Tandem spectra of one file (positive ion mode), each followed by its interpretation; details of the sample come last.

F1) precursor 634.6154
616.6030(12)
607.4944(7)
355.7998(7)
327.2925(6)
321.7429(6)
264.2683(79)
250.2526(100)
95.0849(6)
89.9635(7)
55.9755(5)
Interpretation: Ion C41H80NO3+, likely [M+H]+ of C41H79NO3; structure open. (p = 0.94).
Fragment ions: m/z 95.0849 C7H11+ | m/z 250.2526 C17H32N+ | m/z 264.2683 C18H34N+ | m/z 616.6030 C41H78NO2+ (loss of H2O)

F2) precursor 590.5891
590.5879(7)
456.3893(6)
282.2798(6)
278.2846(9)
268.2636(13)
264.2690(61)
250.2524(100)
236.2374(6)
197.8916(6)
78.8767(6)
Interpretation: Level 3: Cer 39:1;O2 | C39H77NO3 | [M+H-H2O]+.
Fragment ions: m/z 236.2374 C16H30N+ | m/z 250.2524 C17H32N+ | m/z 264.2690 C18H34N+ | m/z 268.2636 C17H34NO+ | m/z 278.2846 C19H36N+ | m/z 282.2798 C18H36NO+ | m/z 590.5879 C39H76NO2+ (precursor)

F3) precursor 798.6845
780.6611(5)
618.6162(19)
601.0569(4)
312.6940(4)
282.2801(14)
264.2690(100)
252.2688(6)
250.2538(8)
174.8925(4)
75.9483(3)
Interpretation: Head-group and chain ions give hexosylceramide: HexCer 18:1;O2/23:0, C47H91NO8, [M+H]+.
Fragment ions: m/z 250.2538 C17H32N+ | m/z 252.2688 C17H34N+ | m/z 264.2690 C18H34N+ | m/z 282.2801 C18H36NO+ | m/z 618.6162 C41H80NO2+ (loss of C6H12O6)

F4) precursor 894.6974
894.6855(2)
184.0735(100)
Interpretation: phosphatidylcholine; PC 44:4; C52H96NO8P; [M+H]+. Only the total of carbons and double bonds is known.
Fragment ions: m/z 184.0735 C5H15NO4P+ | m/z 894.6855 C52H97NO8P+ (precursor)

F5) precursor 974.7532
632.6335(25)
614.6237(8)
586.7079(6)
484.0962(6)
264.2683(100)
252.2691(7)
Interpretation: Ion C54H104NO13+, likely [M+H]+ of C54H103NO13; structure open. (p = 0.99).
Fragment ions: m/z 252.2691 C17H34N+ | m/z 264.2683 C18H34N+ | m/z 614.6237 C42H80NO+ | m/z 632.6335 C42H82NO2+

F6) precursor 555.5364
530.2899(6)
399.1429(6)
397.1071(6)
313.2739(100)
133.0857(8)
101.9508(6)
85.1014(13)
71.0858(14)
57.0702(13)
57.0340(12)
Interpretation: Composition C35H71O4+; not identified further. (p = 1.00).
Fragment ions: m/z 57.0340 C3H5O+ | m/z 57.0702 C4H9+ | m/z 71.0858 C5H11+ | m/z 85.1014 C6H13+ | m/z 313.2739 C19H37O3+

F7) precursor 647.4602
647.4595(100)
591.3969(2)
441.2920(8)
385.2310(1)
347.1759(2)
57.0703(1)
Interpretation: Ion C42H64O3P+, likely [M+H]+ of C42H63O3P; structure open. Class: Benzene and substituted derivatives. (p = 0.96).
Fragment ions: m/z 57.0703 C4H9+ | m/z 347.1759 C20H28O3P+ | m/z 591.3969 C38H56O3P+ (loss of C4H8) | m/z 647.4595 C42H64O3P+ (precursor)
Possible structures for C42H63O3P [M+H]+ (probability): Irgafos 168, CC(C)(C)c1ccc(OP(Oc2ccc(C(C)(C)C)cc2C(C)(C)C)Oc2ccc(C(C)(C)C)cc2C(C)(C)C)c(C(C)(C)C)c1, p=44% | tris(3,5-ditert-butylphenyl) phosphite, CC(C)(C)c1cc(OP(Oc2cc(C(C)(C)C)cc(C(C)(C)C)c2)Oc2cc(C(C)(C)C)cc(C(C)(C)C)c2)cc(C(C)(C)C)c1, p=3% | other, p=53%

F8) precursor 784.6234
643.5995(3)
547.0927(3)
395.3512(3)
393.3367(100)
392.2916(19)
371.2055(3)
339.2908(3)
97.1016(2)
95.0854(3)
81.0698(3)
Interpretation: Composition C45H87NO7P+; not identified further. Class: Glycerophospholipids. (p = 1.00).
Fragment ions: m/z 392.2916 C20H43NO4P+ | m/z 393.3367 C25H45O3+

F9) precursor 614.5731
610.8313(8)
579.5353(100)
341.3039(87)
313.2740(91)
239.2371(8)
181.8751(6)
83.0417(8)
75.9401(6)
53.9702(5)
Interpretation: Lipid: DG 16:0_18:0 (C37H72O5, [M+NH4]+). Branching and the place of the chain on the backbone are not determined.
Fragment ions: m/z 239.2371 C16H31O+ | m/z 313.2740 C19H37O3+ | m/z 341.3039 C21H41O3+ | m/z 579.5353 C37H71O4+ (loss of H2O + NH3)

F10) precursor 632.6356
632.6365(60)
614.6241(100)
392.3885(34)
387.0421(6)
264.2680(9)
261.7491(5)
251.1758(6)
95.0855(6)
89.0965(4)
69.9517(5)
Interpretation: Composition C42H82NO2+; not identified further. (p = 0.98).
Fragment ions: m/z 89.0965 C5H13O+ | m/z 95.0855 C7H11+ | m/z 264.2680 C18H34N+ | m/z 392.3885 C26H50NO+ | m/z 614.6241 C42H80NO+ (loss of H2O) | m/z 632.6365 C42H82NO2+ (precursor)

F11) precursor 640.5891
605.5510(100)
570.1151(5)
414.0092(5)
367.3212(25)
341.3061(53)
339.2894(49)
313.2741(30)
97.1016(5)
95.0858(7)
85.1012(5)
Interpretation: Lipid: DG 36:1 (C39H74O5, [M+NH4]+). Sum composition; the individual chains are not resolved.
Fragment ions: m/z 85.1012 C6H13+ | m/z 95.0858 C7H11+ | m/z 97.1016 C7H13+ | m/z 313.2741 C19H37O3+ | m/z 339.2894 C21H39O3+ | m/z 341.3061 C21H41O3+ | m/z 367.3212 C23H43O3+ | m/z 605.5510 C39H73O4+ (loss of H2O + NH3)

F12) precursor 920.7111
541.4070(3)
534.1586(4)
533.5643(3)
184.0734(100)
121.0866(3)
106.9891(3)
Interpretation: [M+H]+ of PC 46:5, C54H98NO8P (rule-based lipid annotation).
Fragment ions: m/z 184.0734 C5H15NO4P+

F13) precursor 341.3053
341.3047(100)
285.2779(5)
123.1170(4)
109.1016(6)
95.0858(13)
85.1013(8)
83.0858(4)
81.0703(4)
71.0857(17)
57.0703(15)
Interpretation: Composition C21H41O3+; not identified further. Class: Glycerolipids. May be an in-source fragment. (p = 1.00).
Fragment ions: m/z 57.0703 C4H9+ | m/z 71.0857 C5H11+ | m/z 81.0703 C6H9+ | m/z 83.0858 C6H11+ | m/z 85.1013 C6H13+ | m/z 95.0858 C7H11+ | m/z 109.1016 C8H13+ | m/z 123.1170 C9H15+ | m/z 285.2779 C18H37O2+ (loss of C3H4O) | m/z 341.3047 C21H41O3+ (precursor)

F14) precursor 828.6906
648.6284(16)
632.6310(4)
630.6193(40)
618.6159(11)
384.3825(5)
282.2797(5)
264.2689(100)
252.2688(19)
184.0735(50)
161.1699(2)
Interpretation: C48H93NO9, seen as [M+H]+: HexCer 42:1;O3. Only the total of carbons and double bonds is known.
Fragment ions: m/z 184.0735 C9H12O4+• | m/z 252.2688 C17H34N+ | m/z 264.2689 C18H34N+ | m/z 630.6193 C42H80NO2+ (loss of C6H14O7)

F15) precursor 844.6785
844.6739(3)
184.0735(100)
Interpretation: Ion C48H95NO8P+, likely [M+H]+ of C48H94NO8P; structure open. Class: Glycerophospholipids. (p = 1.00).
Fragment ions: m/z 184.0735 C5H15NO4P+ | m/z 844.6739 C48H95NO8P+ (precursor)

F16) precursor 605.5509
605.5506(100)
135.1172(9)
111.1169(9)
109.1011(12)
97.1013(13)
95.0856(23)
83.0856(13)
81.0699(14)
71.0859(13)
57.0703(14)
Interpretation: Ion C39H73O4+, likely [M+H-H2O]+ of C39H74O5; structure open. (p = 0.95).
Fragment ions: m/z 57.0703 C4H9+ | m/z 71.0859 C5H11+ | m/z 81.0699 C6H9+ | m/z 83.0856 C6H11+ | m/z 95.0856 C7H11+ | m/z 97.1013 C7H13+ | m/z 109.1011 C8H13+ | m/z 111.1169 C8H15+ | m/z 135.1172 C10H15+ | m/z 605.5506 C39H73O4+ (precursor)

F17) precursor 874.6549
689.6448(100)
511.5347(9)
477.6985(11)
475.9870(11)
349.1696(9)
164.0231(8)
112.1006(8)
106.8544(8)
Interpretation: Fragments are those of a phosphatidylserine. Mass fits PS 42:1, C48H92NO10P, as [M+H]+.
Fragment ions: m/z 689.6448 C45H85O4+ (loss of C3H8NO6P)

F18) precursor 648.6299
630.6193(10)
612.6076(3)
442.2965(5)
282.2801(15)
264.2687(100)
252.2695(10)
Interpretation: [M+H]+ of Cer 18:1;O2/24:1, C42H81NO3 (rule-based lipid annotation).
Fragment ions: m/z 252.2695 C17H34N+ | m/z 264.2687 C18H34N+ | m/z 282.2801 C18H36NO+ | m/z 630.6193 C42H80NO2+ (loss of H2O)

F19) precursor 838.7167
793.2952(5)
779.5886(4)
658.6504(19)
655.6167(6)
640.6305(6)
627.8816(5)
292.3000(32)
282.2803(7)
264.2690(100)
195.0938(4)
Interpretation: HexCer 44:2;O2, C50H95NO8, [M+H]+; hexosylceramide by its class-specific fragments. Sum composition; the individual chains are not resolved.
Fragment ions: m/z 264.2690 C18H34N+ | m/z 282.2803 C18H36NO+ | m/z 292.3000 C20H38N+ | m/z 658.6504 C44H84NO2+ (loss of C6H12O6)

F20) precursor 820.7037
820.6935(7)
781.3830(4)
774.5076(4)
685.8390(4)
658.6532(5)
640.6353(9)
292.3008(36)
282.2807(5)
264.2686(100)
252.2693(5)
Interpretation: Ion C50H94NO7+, likely [M+H-H2O]+ of C50H95NO8; structure open. Class: Sphingolipids. (p = 0.94).
Fragment ions: m/z 252.2693 C17H34N+ | m/z 264.2686 C18H34N+ | m/z 282.2807 C18H36NO+ | m/z 292.3008 C20H38N+ | m/z 658.6532 C44H84NO2+ (loss of C6H10O5)

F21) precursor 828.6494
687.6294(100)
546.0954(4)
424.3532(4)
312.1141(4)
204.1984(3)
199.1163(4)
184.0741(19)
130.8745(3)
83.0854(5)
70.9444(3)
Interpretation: Composition C47H91NO8P+; not identified further. Class: Glycerophospholipids. (p = 1.00).
Fragment ions: m/z 83.0854 C6H11+ | m/z 184.0741 C5H15NO4P+ | m/z 687.6294 C45H83O4+ (loss of C2H8NO4P)

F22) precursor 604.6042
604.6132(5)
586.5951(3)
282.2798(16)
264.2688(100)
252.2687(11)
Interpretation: Lipid: Cer 18:1;O2/22:0 (C40H79NO3, [M+H-H2O]+). Double-bond positions are not determined.
Fragment ions: m/z 252.2687 C17H34N+ | m/z 264.2688 C18H34N+ | m/z 282.2798 C18H36NO+

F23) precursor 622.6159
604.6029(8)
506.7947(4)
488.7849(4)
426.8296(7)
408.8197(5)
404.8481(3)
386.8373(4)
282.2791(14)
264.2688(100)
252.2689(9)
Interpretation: Fragments are those of a ceramide. Mass fits Cer 18:1;O2/22:0, C40H79NO3, as [M+H]+. Double-bond positions are not determined.
Fragment ions: m/z 252.2689 C17H34N+ | m/z 264.2688 C18H34N+ | m/z 282.2791 C18H36NO+ | m/z 604.6029 C40H78NO2+ (loss of H2O)

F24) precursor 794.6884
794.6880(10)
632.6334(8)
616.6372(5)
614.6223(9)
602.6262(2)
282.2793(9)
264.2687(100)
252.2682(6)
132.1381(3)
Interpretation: Ion C48H92NO7+, likely [M+H-H2O]+ of C48H93NO8; structure open. Class: Sphingolipids. (p = 0.98).
Fragment ions: m/z 252.2682 C17H34N+ | m/z 264.2687 C18H34N+ | m/z 282.2793 C18H36NO+ | m/z 614.6223 C42H80NO+ (loss of C6H12O6) | m/z 616.6372 C42H82NO+ (loss of C6H10O6) | m/z 632.6334 C42H82NO2+ (loss of C6H10O5) | m/z 794.6880 C48H92NO7+ (precursor)

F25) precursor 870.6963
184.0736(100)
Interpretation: phosphatidylcholine; PC 42:2; C50H96NO8P; [M+H]+.
Fragment ions: m/z 184.0736 C5H15NO4P+

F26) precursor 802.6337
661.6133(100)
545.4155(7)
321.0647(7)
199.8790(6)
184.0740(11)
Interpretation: Composition C45H89NO8P+; not identified further. Class: Glycerophospholipids. (p = 0.96).
Fragment ions: m/z 184.0740 C5H15NO4P+ | m/z 661.6133 C43H81O4+ (loss of C2H8NO4P)

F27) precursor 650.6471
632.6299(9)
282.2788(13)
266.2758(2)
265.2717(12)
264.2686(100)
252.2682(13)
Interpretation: ceramide; Cer 18:1;O2/24:0; C42H83NO3; [M+H]+. Double-bond positions are not determined.
Fragment ions: m/z 252.2682 C17H34N+ | m/z 264.2686 C18H34N+ | m/z 282.2788 C18H36NO+

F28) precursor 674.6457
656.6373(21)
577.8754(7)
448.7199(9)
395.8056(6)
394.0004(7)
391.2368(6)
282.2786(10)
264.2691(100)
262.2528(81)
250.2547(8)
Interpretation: Cer 44:3;O2, C44H83NO3, [M+H]+; ceramide by its class-specific fragments.
Fragment ions: m/z 262.2528 C18H32N+ | m/z 264.2691 C18H34N+ | m/z 282.2786 C18H36NO+ | m/z 656.6373 C44H82NO2+ (loss of H2O)

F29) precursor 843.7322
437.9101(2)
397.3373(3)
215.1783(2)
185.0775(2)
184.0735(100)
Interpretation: sphingomyelin; SM 44:1;O2; C49H99N2O6P; [M+H]+.
Fragment ions: m/z 184.0735 C5H15NO4P+

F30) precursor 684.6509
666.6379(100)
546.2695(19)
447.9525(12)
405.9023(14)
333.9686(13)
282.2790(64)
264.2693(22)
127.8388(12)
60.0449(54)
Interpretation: Ion C42H86NO5+, likely [M+H]+ of C42H85NO5; structure open. (p = 0.95).
Fragment ions: m/z 60.0449 C2H6NO+ | m/z 264.2693 C18H34N+ | m/z 282.2790 C18H36NO+ | m/z 666.6379 C42H84NO4+ (loss of H2O)

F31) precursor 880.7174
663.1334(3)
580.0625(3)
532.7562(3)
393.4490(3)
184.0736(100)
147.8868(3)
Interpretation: ether phosphatidylcholine; PC O-44:4; C52H98NO7P; [M+H]+. Only the total of carbons and double bonds is known.
Fragment ions: m/z 184.0736 C5H15NO4P+

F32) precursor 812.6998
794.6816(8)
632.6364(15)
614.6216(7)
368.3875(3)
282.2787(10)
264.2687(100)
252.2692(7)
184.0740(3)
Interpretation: Head-group and chain ions give hexosylceramide: HexCer 18:1;O2/24:0, C48H93NO8, [M+H]+. Double-bond positions are not determined.
Fragment ions: m/z 252.2692 C17H34N+ | m/z 264.2687 C18H34N+ | m/z 282.2787 C18H36NO+ | m/z 614.6216 C42H80NO+ (loss of C6H14O7) | m/z 632.6364 C42H82NO2+ (loss of C6H12O6)

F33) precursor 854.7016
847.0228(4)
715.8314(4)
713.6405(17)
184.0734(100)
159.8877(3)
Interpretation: Level 3: PC O-42:3 | C50H96NO7P | [M+H]+.
Fragment ions: m/z 184.0734 C5H15NO4P+

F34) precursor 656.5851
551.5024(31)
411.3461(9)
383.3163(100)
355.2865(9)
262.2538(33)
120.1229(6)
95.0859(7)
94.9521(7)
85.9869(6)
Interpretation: Composition C39H78NO6+; not identified further. Class: Glycerolipids. (p = 0.99).
Fragment ions: m/z 95.0859 C7H11+ | m/z 262.2538 C18H32N+ | m/z 383.3163 C23H43O4+ | m/z 411.3461 C25H47O4+ | m/z 551.5024 C35H67O4+ (loss of C4H11NO2)

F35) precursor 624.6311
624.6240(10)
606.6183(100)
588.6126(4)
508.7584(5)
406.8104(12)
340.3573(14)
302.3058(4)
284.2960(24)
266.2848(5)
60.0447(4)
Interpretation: Cer 40:0;O2, C40H81NO3, [M+H]+ (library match). Sum composition; the individual chains are not resolved.
Fragment ions: m/z 266.2848 C18H36N+ | m/z 284.2960 C18H38NO+ | m/z 302.3058 C18H40NO2+ | m/z 340.3573 C22H46NO+ | m/z 606.6183 C40H80NO2+ (loss of H2O) | m/z 624.6240 C40H82NO3+ (precursor)

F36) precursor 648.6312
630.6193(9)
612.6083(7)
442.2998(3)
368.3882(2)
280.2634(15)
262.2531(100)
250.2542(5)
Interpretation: Ion C42H82NO3+, likely [M+H]+ of C42H81NO3; structure open. Class: Fatty Acyls. (p = 0.99).
Fragment ions: m/z 250.2542 C17H32N+ | m/z 262.2531 C18H32N+ | m/z 280.2634 C18H34NO+ | m/z 612.6083 C42H78NO+ (loss of 2 H2O) | m/z 630.6193 C42H80NO2+ (loss of H2O)

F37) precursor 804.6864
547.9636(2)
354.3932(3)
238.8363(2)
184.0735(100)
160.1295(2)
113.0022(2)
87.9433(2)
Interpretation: Lipid: PC O-38:0 (C46H94NO7P, [M+H]+). Sum composition; the individual chains are not resolved.
Fragment ions: m/z 184.0735 C5H15NO4P+

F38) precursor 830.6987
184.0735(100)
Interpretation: [M+H]+ of PC O-40:1, C48H96NO7P (rule-based lipid annotation).
Fragment ions: m/z 184.0735 C5H15NO4P+

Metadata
Organism or sample type: Homo sapiens
Acquired on: Thermo Q Exactive Orbitrap
Material: prostate cancer cells
Extract: butanol-methanol 1:1
Genotype: THEM6 knockout 2 (CRISPR)
Strain: 22Rv1
This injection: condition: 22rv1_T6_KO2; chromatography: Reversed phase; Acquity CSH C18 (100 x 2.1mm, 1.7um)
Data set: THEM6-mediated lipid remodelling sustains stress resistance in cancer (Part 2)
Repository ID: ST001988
